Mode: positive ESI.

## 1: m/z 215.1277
mz[83.0861]=377,
mz[91.0548]=123,
mz[93.0704]=305,
mz[95.0498]=120,
mz[95.0860]=1069 C7H11+,
mz[97.0653]=1398 C6H9O+,
mz[101.0238]=116,
mz[109.0652]=103,
mz[109.1015]=286,
mz[111.0808]=1411 C7H11O+,
mz[113.0964]=2798 C7H13O+,
mz[119.0858]=468 C9H11+ (C2H8O4 lost),
mz[121.0651]=216,
mz[133.1013]=329,
mz[137.0600]=129,
mz[137.0961]=763 C9H13O+ (C2H6O3 lost),
mz[139.0754]=1206 C8H11O2+ (C3H8O2 lost),
mz[143.0854]=123,
mz[147.0804]=127,
mz[151.1119]=221,
mz[155.0724]=187,
mz[155.1067]=10000 C9H15O2+ (C2H4O2 lost),
mz[157.0860]=977 C8H13O3+ (C3H6O lost),
mz[161.0961]=677 C11H13O+ (3 H2O lost),
mz[165.0911]=199,
mz[179.1066]=335,
mz[197.0812]=254,
mz[197.1172]=181
Interpretation: Composition C11H19O4+; not identified further. Likely class: Keto acids and derivatives. Eluted at 5.0 min.

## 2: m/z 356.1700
mz[173.0968]=1075 C12H13O+,
mz[187.1121]=1329 C13H15O+,
mz[201.0912]=1144,
mz[215.1071]=1940 C14H15O2+,
mz[217.1226]=1074 C14H17O2+,
mz[229.1225]=1661 C15H17O2+,
mz[231.1382]=1514 C15H19O2+,
mz[233.1174]=1509 C14H17O3+,
mz[243.1015]=1444 C15H15O3+,
mz[247.1331]=1902 C15H19O3+,
mz[257.1174]=1899 C16H17O3+ (CH9NO4 lost),
mz[257.1529]=1505,
mz[261.1123]=2347 C15H17O4+ (C2H9NO3 lost),
mz[275.1281]=4705 C16H19O4+ (CH7NO3 lost),
mz[275.1637]=1212,
mz[279.1234]=1715 C15H19O5+ (C2H7NO2 lost),
mz[289.1074]=1316 C16H17O5+ (CH9NO2 lost),
mz[293.1380]=5317 C16H21O5+ (CH5NO2 lost),
mz[303.1230]=4355 C17H19O5+ (2 H2O + NH3 lost),
mz[303.1592]=2410,
mz[307.1186]=1472 C16H19O6+ (CH7NO lost),
mz[321.1336]=10000 C17H21O6+ (H2O + NH3 lost),
mz[321.1701]=2974,
mz[324.1450]=1228 C16H22NO6+ (CH4O lost),
mz[339.1070]=1087,
mz[339.1443]=8989 C17H23O7+ (NH3 lost),
mz[339.1810]=1562,
mz[356.1743]=2382 C17H26NO7+ precursor
Interpretation: C17H26NO7+; most likely C17H22O7 as [M+NH4]+. No structure assigned. Eluted at 5.1 min.

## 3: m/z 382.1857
mz[199.1113]=1187 C14H15O+,
mz[227.1070]=1105,
mz[241.1221]=1194 C16H17O2+,
mz[255.1378]=1975 C17H19O2+,
mz[257.1553]=1254,
mz[259.1320]=1415,
mz[269.1178]=1132 C17H17O3+,
mz[273.1487]=1604 C17H21O3+,
mz[283.1335]=2781 C18H19O3+ (CH9NO4 lost),
mz[285.1500]=1173 C18H21O3+ (CH7NO4 lost),
mz[287.1283]=1606 C17H19O4+ (C2H9NO3 lost),
mz[301.1080]=1238 C17H17O5+ (C2H11NO2 lost),
mz[301.1439]=5869 C18H21O4+ (CH7NO3 lost),
mz[305.1393]=1125 C17H21O5+ (C2H7NO2 lost),
mz[311.1284]=1333 C19H19O4+ (H9NO3 lost),
mz[319.1183]=1637 C17H19O6+ (C2H9NO lost),
mz[319.1546]=3350 C18H23O5+ (CH5NO2 lost),
mz[329.1388]=5293 C19H21O5+ (2 H2O + NH3 lost),
mz[329.1750]=1065,
mz[347.1124]=1935,
mz[347.1493]=10000 C19H23O6+ (H2O + NH3 lost),
mz[347.1855]=948,
mz[350.1198]=1194,
mz[364.1364]=1142,
mz[364.1814]=1215,
mz[365.1224]=2666,
mz[365.1606]=9141 C19H25O7+ (NH3 lost),
mz[382.1885]=3030 C19H28NO7+ precursor
Interpretation: C19H28NO7+; most likely C19H24O7 as [M+NH4]+. No structure assigned. Eluted at 5.0 min.

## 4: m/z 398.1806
mz[215.1075]=1344 C14H15O2+,
mz[229.1222]=1178 C15H17O2+,
mz[241.1220]=1043 C16H17O2+,
mz[243.1018]=1246,
mz[243.1381]=1052 C16H19O2+,
mz[257.1173]=1576 C16H17O3+,
mz[271.1332]=1649 C17H19O3+,
mz[275.1279]=1401 C16H19O4+,
mz[285.1127]=1469 C17H17O4+,
mz[289.1438]=1368 C17H21O4+,
mz[299.1281]=2419 C18H19O4+ (CH9NO4 lost),
mz[299.1645]=1630,
mz[303.1233]=2209 C17H19O5+ (C2H9NO3 lost),
mz[317.1386]=4907 C18H21O5+ (CH7NO3 lost),
mz[317.1745]=1254,
mz[321.1336]=1530 C17H21O6+ (C2H7NO2 lost),
mz[327.1226]=1342 C19H19O5+ (H9NO3 lost),
mz[327.1600]=1469,
mz[331.1183]=1597 C18H19O6+ (CH9NO2 lost),
mz[335.1497]=3645 C18H23O6+ (CH5NO2 lost),
mz[345.1331]=5029 C19H21O6+ (2 H2O + NH3 lost),
mz[345.1703]=3696,
mz[349.1290]=2140 C18H21O7+ (CH7NO lost),
mz[363.1440]=10000 C19H23O7+ (H2O + NH3 lost),
mz[363.1816]=2595,
mz[380.1755]=1039,
mz[381.1538]=7661 C19H25O8+ (NH3 lost),
mz[398.1854]=2778 C19H28NO8+ precursor
Interpretation: C19H28NO8+; most likely C19H24O8 as [M+NH4]+. No structure assigned. Eluted at 5.0 min.

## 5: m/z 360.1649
mz[159.0804]=1567 C11H11O+,
mz[177.0908]=1847 C11H13O2+,
mz[187.0755]=1816 C12H11O2+,
mz[191.1071]=1915 C12H15O2+,
mz[205.0861]=3120,
mz[219.1016]=2847 C13H15O3+,
mz[221.1174]=1487 C13H17O3+,
mz[223.0958]=1804 C12H15O4+,
mz[229.0866]=1567 C14H13O3+,
mz[233.0808]=2428 C13H13O4+,
mz[233.1167]=2057 C14H17O3+,
mz[237.1115]=2223 C13H17O4+,
mz[247.0965]=3857 C14H15O4+,
mz[247.1340]=1571 C15H19O3+,
mz[251.0912]=1746 C13H15O5+,
mz[261.1121]=2419 C15H17O4+ (CH9NO4 lost),
mz[265.1073]=5249 C14H17O5+ (C2H9NO3 lost),
mz[275.0920]=1953 C15H15O5+ (CH11NO3 lost),
mz[279.1230]=5508 C15H19O5+ (CH7NO3 lost),
mz[283.1173]=3096 C14H19O6+ (C2H7NO2 lost),
mz[293.1020]=4285 C15H17O6+ (CH9NO2 lost),
mz[297.1319]=5190,
mz[307.1177]=5317 C16H19O6+ (2 H2O + NH3 lost),
mz[307.1538]=2683,
mz[311.1129]=5747 C15H19O7+ (CH7NO lost),
mz[325.1281]=10000 C16H21O7+ (H2O + NH3 lost),
mz[325.1641]=2236,
mz[343.1378]=4360 C16H23O8+ (NH3 lost)
Interpretation: C16H26NO8+; most likely C16H22O8 as [M+NH4]+. No structure assigned. Eluted at 5.0 min.

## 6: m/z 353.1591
mz[119.0858]=2064 C9H11+,
mz[145.1016]=2189 C11H13+,
mz[157.1010]=2253 C12H13+,
mz[187.1111]=2388 C13H15O+,
mz[201.0908]=2203 C13H13O2+,
mz[211.1126]=2514 C15H15O+,
mz[215.1065]=3124 C14H15O2+,
mz[229.1224]=3258 C15H17O2+,
mz[243.1380]=2632 C16H19O2+,
mz[247.1334]=2394 C15H19O3+,
mz[257.1172]=3706 C16H17O3+ (C2H8O4 lost),
mz[271.1334]=3273 C17H19O3+ (CH6O4 lost),
mz[271.1694]=1938,
mz[275.0930]=2335,
mz[275.1249]=3161,
mz[289.1439]=5512 C17H21O4+ (CH2O2 + H2O lost),
mz[299.1283]=2005 C18H19O4+ (3 H2O lost),
mz[303.1274]=2405,
mz[304.1180]=2208,
mz[307.1561]=2544,
mz[317.1389]=5855 C18H21O5+ (2 H2O lost),
mz[318.1379]=3136,
mz[321.1010]=1882,
mz[321.1465]=2427,
mz[335.1127]=2498,
mz[335.1504]=6976 C18H23O6+ (H2O lost),
mz[336.1476]=5106,
mz[353.1605]=10000 C18H25O7+ precursor
Interpretation: C18H25O7+; most likely C18H24O7 as [M+H]+. No structure assigned. Eluted at 5.1 min.

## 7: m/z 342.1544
mz[191.1066]=1769 C12H15O2+,
mz[201.0914]=1703 C13H13O2+,
mz[205.0856]=1632 C12H13O3+,
mz[215.1067]=1782 C14H15O2+,
mz[217.1222]=1935 C14H17O2+,
mz[219.1021]=2253 C13H15O3+,
mz[229.0861]=1726 C14H13O3+,
mz[233.1171]=2096 C14H17O3+,
mz[243.1014]=1914 C15H15O3+ (CH9NO4 lost),
mz[243.1381]=2306,
mz[247.0969]=3376 C14H15O4+ (C2H9NO3 lost),
mz[261.1126]=4546 C15H17O4+ (CH7NO3 lost),
mz[261.1487]=3140,
mz[264.1246]=1565,
mz[265.1072]=2708 C14H17O5+ (C2H7NO2 lost),
mz[275.0919]=1835 C15H15O5+ (CH9NO2 lost),
mz[279.1230]=6348 C15H19O5+ (CH5NO2 lost),
mz[289.1074]=3752 C16H17O5+ (2 H2O + NH3 lost),
mz[289.1435]=3887,
mz[292.1193]=1461 C15H18NO5+ (CH6O2 lost),
mz[293.1024]=2512 C15H17O6+ (CH7NO lost),
mz[307.1177]=10000 C16H19O6+ (H2O + NH3 lost),
mz[307.1541]=6011,
mz[310.1282]=3247 C15H20NO6+ (CH4O lost),
mz[324.1459]=2313 C16H22NO6+ (H2O lost),
mz[325.1283]=8618 C16H21O7+ (NH3 lost),
mz[325.1647]=3079,
mz[342.1562]=3779 C16H24NO7+ precursor
Interpretation: Composition C16H24NO7+; not identified further. Eluted at 4.9 min.

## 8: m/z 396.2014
mz[171.1173]=1450 C13H15+,
mz[203.1074]=1428 C13H15O2+,
mz[255.1025]=1357,
mz[255.1378]=2371 C17H19O2+,
mz[269.1207]=1741,
mz[269.1525]=1969,
mz[273.1128]=1410,
mz[273.1487]=1405 C17H21O3+,
mz[283.1320]=1599 C18H19O3+,
mz[287.1281]=1947 C17H19O4+,
mz[297.1123]=1372 C18H17O4+ (C2H13NO3 lost),
mz[297.1487]=3684 C19H21O3+ (CH9NO4 lost),
mz[301.1074]=1342 C17H17O5+ (C3H13NO2 lost),
mz[301.1436]=1923 C18H21O4+ (C2H9NO3 lost),
mz[315.1230]=3342 C18H19O5+ (C2H11NO2 lost),
mz[315.1594]=6641 C19H23O4+ (CH7NO3 lost),
mz[325.1435]=2004 C20H21O4+ (H9NO3 lost),
mz[333.1339]=4045 C18H21O6+ (C2H9NO lost),
mz[333.1706]=3062 C19H25O5+ (CH5NO2 lost),
mz[343.1165]=2476,
mz[343.1545]=7510 C20H23O5+ (2 H2O + NH3 lost),
mz[347.1111]=1501,
mz[361.1282]=8242,
mz[361.1656]=10000 C20H25O6+ (H2O + NH3 lost),
mz[364.1387]=2356,
mz[378.1551]=3005,
mz[379.1389]=8110,
mz[379.1767]=7607 C20H27O7+ (NH3 lost)
Interpretation: C20H30NO7+; most likely C20H26O7 as [M+NH4]+. No structure assigned. Eluted at 4.9 min.

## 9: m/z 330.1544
mz[167.0705]=4907 C9H11O3+,
mz[175.0751]=1414 C11H11O2+,
mz[189.0908]=2585 C12H13O2+,
mz[191.1063]=1520 C12H15O2+,
mz[193.0862]=1938 C11H13O3+,
mz[205.1225]=1683 C13H17O2+,
mz[207.1019]=2927 C12H15O3+,
mz[217.0860]=3577 C13H13O3+,
mz[221.1171]=2001 C13H17O3+,
mz[231.1019]=2078 C14H15O3+ (CH9NO4 lost),
mz[231.1388]=1951,
mz[233.1174]=1761 C14H17O3+ (CH7NO4 lost),
mz[235.0966]=3948 C13H15O4+ (C2H9NO3 lost),
mz[245.0812]=1436 C14H13O4+ (CH11NO3 lost),
mz[249.1122]=4802 C14H17O4+ (CH7NO3 lost),
mz[249.1486]=1976,
mz[251.1272]=1447 C14H19O4+ (CH5NO3 lost),
mz[253.1071]=2590 C13H17O5+ (C2H7NO2 lost),
mz[259.1331]=1588,
mz[263.0920]=3391 C14H15O5+ (CH9NO2 lost),
mz[267.1226]=5073 C14H19O5+ (CH5NO2 lost),
mz[277.1074]=3955 C15H17O5+ (2 H2O + NH3 lost),
mz[277.1434]=3364,
mz[281.1028]=4033 C14H17O6+ (CH7NO lost),
mz[295.1178]=10000 C15H19O6+ (H2O + NH3 lost),
mz[295.1538]=2930,
mz[298.1289]=1593 C14H20NO6+ (CH4O lost),
mz[313.1284]=7520 C15H21O7+ (NH3 lost)
Interpretation: C15H24NO7+; most likely C15H20O7 as [M+NH4]+. No structure assigned. Eluted at 5.0 min.

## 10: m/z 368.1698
mz[217.1222]=1049 C14H17O2+,
mz[227.1068]=1560 C15H15O2+,
mz[241.1223]=1624 C16H17O2+,
mz[243.1384]=1852 C16H19O2+,
mz[245.1179]=1434 C15H17O3+,
mz[259.1328]=1761 C16H19O3+,
mz[269.1175]=1794 C17H17O3+ (CH9NO4 lost),
mz[269.1537]=933,
mz[273.1125]=1616 C16H17O4+ (C2H9NO3 lost),
mz[287.1283]=4980 C17H19O4+ (CH7NO3 lost),
mz[287.1643]=1487,
mz[291.1233]=1434 C16H19O5+ (C2H7NO2 lost),
mz[305.1390]=4116 C17H21O5+ (CH5NO2 lost),
mz[315.1227]=4058 C18H19O5+ (2 H2O + NH3 lost),
mz[315.1593]=2277,
mz[318.1030]=1026,
mz[318.1308]=1075,
mz[319.1176]=1155 C17H19O6+ (CH7NO lost),
mz[333.0977]=904,
mz[333.1335]=10000 C18H21O6+ (H2O + NH3 lost),
mz[333.1704]=2703,
mz[336.1051]=1159,
mz[336.1473]=1658,
mz[350.1277]=1060,
mz[350.1634]=1865,
mz[351.1438]=10000 C18H23O7+ (NH3 lost),
mz[351.1837]=1974,
mz[368.1716]=4863 C18H26NO7+ precursor
Interpretation: C18H26NO7+; most likely C18H22O7 as [M+NH4]+. No structure assigned. Eluted at 5.0 min.

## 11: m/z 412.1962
mz[211.1125]=1172 C15H15O+,
mz[239.1065]=1249,
mz[243.1380]=1444 C16H19O2+,
mz[257.1178]=1140,
mz[271.0974]=1200,
mz[271.1324]=1788 C17H19O3+,
mz[285.1125]=1355 C17H17O4+,
mz[285.1484]=1611 C18H21O3+,
mz[289.1435]=1132 C17H21O4+,
mz[299.1281]=2223 C18H19O4+,
mz[303.1595]=1272 C18H23O4+,
mz[313.1436]=3152 C19H21O4+ (CH9NO4 lost),
mz[317.1389]=2404 C18H21O5+ (C2H9NO3 lost),
mz[331.1177]=1746 C18H19O6+ (C2H11NO2 lost),
mz[331.1536]=3872 C19H23O5+ (CH7NO3 lost),
mz[335.1499]=1440 C18H23O6+ (C2H7NO2 lost),
mz[341.1389]=2583 C20H21O5+ (H9NO3 lost),
mz[345.1350]=1270 C19H21O6+ (CH9NO2 lost),
mz[349.1288]=2067 C18H21O7+ (C2H9NO lost),
mz[349.1641]=2362 C19H25O6+ (CH5NO2 lost),
mz[359.1117]=1135,
mz[359.1491]=5444 C20H23O6+ (2 H2O + NH3 lost),
mz[363.1033]=1290,
mz[363.1494]=1536,
mz[377.1213]=2983,
mz[377.1598]=10000 C20H25O7+ (H2O + NH3 lost),
mz[395.1315]=2458,
mz[395.1749]=5244
Interpretation: C20H30NO8+; most likely C20H26O8 as [M+NH4]+. No structure assigned. Eluted at 5.0 min.

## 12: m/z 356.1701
mz[171.1168]=1141 C13H15+,
mz[215.1070]=2030 C14H15O2+,
mz[217.1224]=1125 C14H17O2+,
mz[229.1223]=1918 C15H17O2+,
mz[231.1378]=1532 C15H19O2+,
mz[233.1171]=1371 C14H17O3+,
mz[243.1017]=1842 C15H15O3+,
mz[247.1329]=1222 C15H19O3+,
mz[257.1175]=1744 C16H17O3+ (CH9NO4 lost),
mz[257.1535]=1490,
mz[261.1123]=1914 C15H17O4+ (C2H9NO3 lost),
mz[275.1283]=4963 C16H19O4+ (CH7NO3 lost),
mz[275.1642]=1532,
mz[279.1235]=1327 C15H19O5+ (C2H7NO2 lost),
mz[285.1127]=1091 C17H17O4+ (H9NO3 lost),
mz[285.1489]=1201,
mz[289.1079]=1095 C16H17O5+ (CH9NO2 lost),
mz[293.1387]=5039 C16H21O5+ (CH5NO2 lost),
mz[303.1230]=5034 C17H19O5+ (2 H2O + NH3 lost),
mz[303.1595]=2754,
mz[307.1185]=1274 C16H19O6+ (CH7NO lost),
mz[321.0966]=1135,
mz[321.1336]=10000 C17H21O6+ (H2O + NH3 lost),
mz[321.1698]=2820,
mz[324.1414]=1085,
mz[338.1253]=1124,
mz[339.1443]=8213 C17H23O7+ (NH3 lost),
mz[339.1801]=1248
Interpretation: Composition C17H26NO7+; not identified further. Eluted at 5.0 min.

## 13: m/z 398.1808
mz[211.1123]=1124 C15H15O+,
mz[215.1062]=1450 C14H15O2+,
mz[229.1222]=1311 C15H17O2+,
mz[257.1176]=1665 C16H17O3+,
mz[271.1331]=2037 C17H19O3+,
mz[273.1486]=1298 C17H21O3+,
mz[275.1283]=1780 C16H19O4+,
mz[285.1126]=1804 C17H17O4+,
mz[289.1438]=1534 C17H21O4+,
mz[299.1282]=2474 C18H19O4+ (CH9NO4 lost),
mz[299.1641]=1570,
mz[301.1435]=1461 C18H21O4+ (CH7NO4 lost),
mz[303.1231]=2600 C17H19O5+ (C2H9NO3 lost),
mz[317.1383]=4573 C18H21O5+ (CH7NO3 lost),
mz[317.1754]=1760,
mz[321.1336]=1621 C17H21O6+ (C2H7NO2 lost),
mz[327.1275]=1553,
mz[327.1598]=1520,
mz[331.1179]=1621 C18H19O6+ (CH9NO2 lost),
mz[335.1120]=1126 C17H19O7+ (C2H9NO lost),
mz[335.1494]=3821 C18H23O6+ (CH5NO2 lost),
mz[345.1332]=4941 C19H21O6+ (2 H2O + NH3 lost),
mz[345.1707]=2954,
mz[349.1292]=2162 C18H21O7+ (CH7NO lost),
mz[363.1438]=10000 C19H23O7+ (H2O + NH3 lost),
mz[363.1813]=3306,
mz[381.1530]=7705,
mz[381.1928]=1453
Interpretation: C19H28NO8+; most likely C19H24O8 as [M+NH4]+. No structure assigned. Eluted at 5.1 min.

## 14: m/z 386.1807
mz[185.0960]=1372 C13H13O+,
mz[189.0917]=1371 C12H13O2+,
mz[203.1069]=1608 C13H15O2+,
mz[217.1232]=1492 C14H17O2+,
mz[227.1069]=1844 C15H15O2+,
mz[229.1232]=1357 C15H17O2+,
mz[231.1015]=1545,
mz[245.1177]=2969 C15H17O3+,
mz[259.1324]=2213 C16H19O3+,
mz[263.1281]=1512 C15H19O4+,
mz[273.1123]=3154 C16H17O4+,
mz[277.1422]=1360,
mz[287.1278]=2788 C17H19O4+ (CH9NO4 lost),
mz[291.1229]=2976 C16H19O5+ (C2H9NO3 lost),
mz[305.1028]=1368 C16H17O6+ (C2H11NO2 lost),
mz[305.1387]=4534 C17H21O5+ (CH7NO3 lost),
mz[309.1336]=1776 C16H21O6+ (C2H7NO2 lost),
mz[315.1232]=1877 C18H19O5+ (H9NO3 lost),
mz[319.1182]=3237 C17H19O6+ (CH9NO2 lost),
mz[319.1545]=1400,
mz[323.1494]=3738 C17H23O6+ (CH5NO2 lost),
mz[333.1332]=5215 C18H21O6+ (2 H2O + NH3 lost),
mz[333.1702]=2649,
mz[337.1285]=3064 C17H21O7+ (CH7NO lost),
mz[351.1069]=1995,
mz[351.1442]=10000 C18H23O7+ (H2O + NH3 lost),
mz[351.1810]=2340,
mz[369.1544]=5806 C18H25O8+ (NH3 lost)
Interpretation: C18H28NO8+; most likely C18H24O8 as [M+NH4]+. No structure assigned. Eluted at 5.0 min.

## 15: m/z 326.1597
mz[117.0551]=1099 C5H9O3+,
mz[131.0708]=1274 C6H11O3+,
mz[138.0913]=2542 C8H12NO+,
mz[175.1115]=1244 C12H15O+,
mz[180.1017]=1052 C10H14NO2+,
mz[203.1069]=1379 C13H15O2+,
mz[217.1223]=1631 C14H17O2+,
mz[219.1380]=1471 C14H19O2+,
mz[220.0976]=1205 C12H14NO3+,
mz[227.1068]=1504 C15H15O2+ (CH9NO4 lost),
mz[231.1012]=1407 C14H15O3+ (C2H9NO3 lost),
mz[245.1178]=3381 C15H17O3+ (CH7NO3 lost),
mz[248.0918]=1361 C13H14NO4+ (C3H10O2 lost),
mz[248.1288]=1364 C14H18NO3+ (C2H6O3 lost),
mz[249.1119]=1139 C14H17O4+ (C2H7NO2 lost),
mz[263.1277]=4900 C15H19O4+ (CH5NO2 lost),
mz[266.1039]=1078,
mz[266.1364]=1194,
mz[273.1122]=2949 C16H17O4+ (2 H2O + NH3 lost),
mz[276.0883]=1388,
mz[276.1237]=2336 C15H18NO4+ (CH6O2 lost),
mz[291.1227]=9072 C16H19O5+ (H2O + NH3 lost),
mz[294.0981]=3940,
mz[294.1342]=3196 C15H20NO5+ (CH4O lost),
mz[308.1140]=2341,
mz[308.1505]=3357 C16H22NO5+ (H2O lost),
mz[309.1326]=10000 C16H21O6+ (NH3 lost),
mz[326.1605]=6509 C16H24NO6+ precursor
Interpretation: Composition C16H24NO6+; not identified further. Eluted at 4.9 min.

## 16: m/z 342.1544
mz[140.1070]=3242,
mz[175.1118]=1656 C12H15O+,
mz[201.0914]=1478 C13H13O2+,
mz[215.1060]=1517 C14H15O2+,
mz[219.1020]=2554 C13H15O3+,
mz[229.0864]=1831 C14H13O3+,
mz[233.1171]=1727 C14H17O3+,
mz[243.1019]=1493 C15H15O3+ (CH9NO4 lost),
mz[243.1380]=1602,
mz[247.0966]=3381 C14H15O4+ (C2H9NO3 lost),
mz[261.1125]=4216 C15H17O4+ (CH7NO3 lost),
mz[261.1487]=2812,
mz[264.1237]=1938 C14H18NO4+ (C2H6O3 lost),
mz[265.1071]=2559 C14H17O5+ (C2H7NO2 lost),
mz[275.0917]=1957 C15H15O5+ (CH9NO2 lost),
mz[279.1231]=5762 C15H19O5+ (CH5NO2 lost),
mz[282.1341]=2224 C14H20NO5+ (C2H4O2 lost),
mz[289.1072]=3237 C16H17O5+ (2 H2O + NH3 lost),
mz[289.1436]=3979,
mz[292.1183]=2128 C15H18NO5+ (CH6O2 lost),
mz[293.1022]=2241 C15H17O6+ (CH7NO lost),
mz[307.1180]=10000 C16H19O6+ (H2O + NH3 lost),
mz[307.1544]=4890,
mz[310.1276]=3464 C15H20NO6+ (CH4O lost),
mz[324.1453]=2411 C16H22NO6+ (H2O lost),
mz[325.1285]=9126 C16H21O7+ (NH3 lost),
mz[325.1646]=3301,
mz[342.1575]=3271 C16H24NO7+ precursor
Interpretation: Composition C16H24NO7+; not identified further. Eluted at 5.0 min.

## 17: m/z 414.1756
mz[213.0913]=2061 C14H13O2+,
mz[229.1225]=2395 C15H17O2+,
mz[231.1017]=2107 C14H15O3+,
mz[245.1174]=1958 C15H17O3+,
mz[255.1013]=2571 C16H15O3+,
mz[255.1381]=2465 C17H19O2+,
mz[273.1127]=3726 C16H17O4+,
mz[273.1488]=2064 C17H21O3+,
mz[287.1284]=2460 C17H19O4+,
mz[291.1227]=2207 C16H19O5+,
mz[301.1074]=4355 C17H17O5+,
mz[301.1437]=2937 C18H21O4+,
mz[315.1229]=3174 C18H19O5+ (CH9NO4 lost),
mz[315.1595]=3989,
mz[319.1180]=3743 C17H19O6+ (C2H9NO3 lost),
mz[319.1543]=2317 C18H23O5+ (CH5NO4 lost),
mz[333.1337]=6167 C18H21O6+ (CH7NO3 lost),
mz[333.1706]=4316,
mz[337.1291]=2588 C17H21O7+ (C2H7NO2 lost),
mz[343.1550]=2522,
mz[347.1132]=4011 C18H19O7+ (CH9NO2 lost),
mz[351.1441]=5776 C18H23O7+ (CH5NO2 lost),
mz[361.1278]=5479 C19H21O7+ (2 H2O + NH3 lost),
mz[361.1656]=7075,
mz[365.1215]=5234,
mz[379.1376]=10000 C19H23O8+ (H2O + NH3 lost),
mz[379.1767]=7456,
mz[397.1458]=6914
Interpretation: C19H28NO9+; most likely C19H24O9 as [M+NH4]+. No structure assigned. Eluted at 5.0 min.

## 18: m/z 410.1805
mz[215.1072]=1033 C14H15O2+,
mz[241.1223]=1736 C16H17O2+,
mz[255.1380]=1479 C17H19O2+,
mz[267.1386]=1122 C18H19O2+,
mz[269.1175]=1975 C17H17O3+,
mz[283.1328]=1823 C18H19O3+,
mz[285.1488]=1442 C18H21O3+,
mz[287.1280]=1475 C17H19O4+,
mz[301.1436]=2079 C18H21O4+,
mz[311.1280]=2401 C19H19O4+ (CH9NO4 lost),
mz[311.1652]=1511,
mz[315.1232]=2239 C18H19O5+ (C2H9NO3 lost),
mz[329.1389]=4827 C19H21O5+ (CH7NO3 lost),
mz[329.1758]=2147,
mz[333.1335]=1448 C18H21O6+ (C2H7NO2 lost),
mz[339.1220]=1438 C20H19O5+ (H9NO3 lost),
mz[339.1605]=1553,
mz[343.1172]=1042 C19H19O6+ (CH9NO2 lost),
mz[347.1495]=4155 C19H23O6+ (CH5NO2 lost),
mz[357.1322]=4116 C20H21O6+ (2 H2O + NH3 lost),
mz[357.1688]=2539,
mz[360.1466]=1047,
mz[361.1294]=1444 C19H21O7+ (CH7NO lost),
mz[375.1440]=10000 C20H23O7+ (H2O + NH3 lost),
mz[375.1821]=3245,
mz[378.1614]=1617,
mz[392.1731]=1708,
mz[393.1532]=9873 C20H25O8+ (NH3 lost)
Interpretation: C20H28NO8+; most likely C20H24O8 as [M+NH4]+. No structure assigned. Eluted at 5.1 min.

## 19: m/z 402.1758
mz[201.0913]=2507 C13H13O2+,
mz[203.1056]=2185,
mz[229.0876]=2478,
mz[229.1225]=2422 C15H17O2+,
mz[233.1171]=2218 C14H17O3+,
mz[243.1019]=2974 C15H15O3+,
mz[247.0975]=3059,
mz[261.1130]=2964 C15H17O4+,
mz[275.1263]=2318,
mz[279.1230]=2177 C15H19O5+,
mz[289.1071]=4070 C16H17O5+,
mz[289.1430]=2761 C17H21O4+,
mz[303.1226]=2952 C17H19O5+ (CH9NO4 lost),
mz[307.1181]=4343 C16H19O6+ (C2H9NO3 lost),
mz[307.1546]=2275 C17H23O5+ (CH5NO4 lost),
mz[317.1027]=2605 C17H17O6+ (CH11NO3 lost),
mz[321.1334]=5942 C17H21O6+ (CH7NO3 lost),
mz[321.1700]=2499,
mz[325.1282]=2612 C16H21O7+ (C2H7NO2 lost),
mz[335.1126]=5615 C17H19O7+ (CH9NO2 lost),
mz[335.1493]=2603,
mz[339.1443]=4993 C17H23O7+ (CH5NO2 lost),
mz[349.1276]=6226 C18H21O7+ (2 H2O + NH3 lost),
mz[349.1656]=3938,
mz[353.1224]=5068 C17H21O8+ (CH7NO lost),
mz[367.1383]=10000 C18H23O8+ (H2O + NH3 lost),
mz[367.1765]=4258,
mz[385.1465]=4629
Interpretation: C18H28NO9+; most likely C18H24O9 as [M+NH4]+. No structure assigned. Eluted at 5.1 min.

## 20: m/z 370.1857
mz[203.1067]=1141 C13H15O2+,
mz[229.1224]=2158 C15H17O2+,
mz[243.1020]=1072 C15H15O3+,
mz[243.1379]=1758 C16H19O2+,
mz[247.1334]=1456 C15H19O3+,
mz[257.1176]=1554 C16H17O3+,
mz[261.1129]=1176 C15H17O4+,
mz[261.1487]=1328 C16H21O3+,
mz[271.1333]=2859 C17H19O3+ (CH9NO4 lost),
mz[273.1489]=1088 C17H21O3+ (CH7NO4 lost),
mz[275.0922]=1226 C15H15O5+ (C3H13NO2 lost),
mz[275.1281]=1974 C16H19O4+ (C2H9NO3 lost),
mz[289.1081]=1243 C16H17O5+ (C2H11NO2 lost),
mz[289.1438]=5415 C17H21O4+ (CH7NO3 lost),
mz[293.1392]=1549 C16H21O5+ (C2H7NO2 lost),
mz[299.1281]=1770 C18H19O4+ (H9NO3 lost),
mz[307.1176]=1653 C16H19O6+ (C2H9NO lost),
mz[307.1542]=3738 C17H23O5+ (CH5NO2 lost),
mz[317.1024]=1094,
mz[317.1386]=6245 C18H21O5+ (2 H2O + NH3 lost),
mz[321.1309]=1172,
mz[335.1126]=2534,
mz[335.1494]=10000 C18H23O6+ (H2O + NH3 lost),
mz[338.1245]=1736,
mz[352.1378]=1046,
mz[353.1227]=2615,
mz[353.1600]=7437 C18H25O7+ (NH3 lost),
mz[370.1900]=2590 C18H28NO7+ precursor
Interpretation: C18H28NO7+; most likely C18H24O7 as [M+NH4]+. No structure assigned. Eluted at 5.0 min.

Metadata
Source given for the study: environmental samples
MS platform: Q Exactive
Material: seawater dissolved organic matter
Setting: surface seawater, pier
Method: acidic mobile phase
Dataset: 2D-DOM I
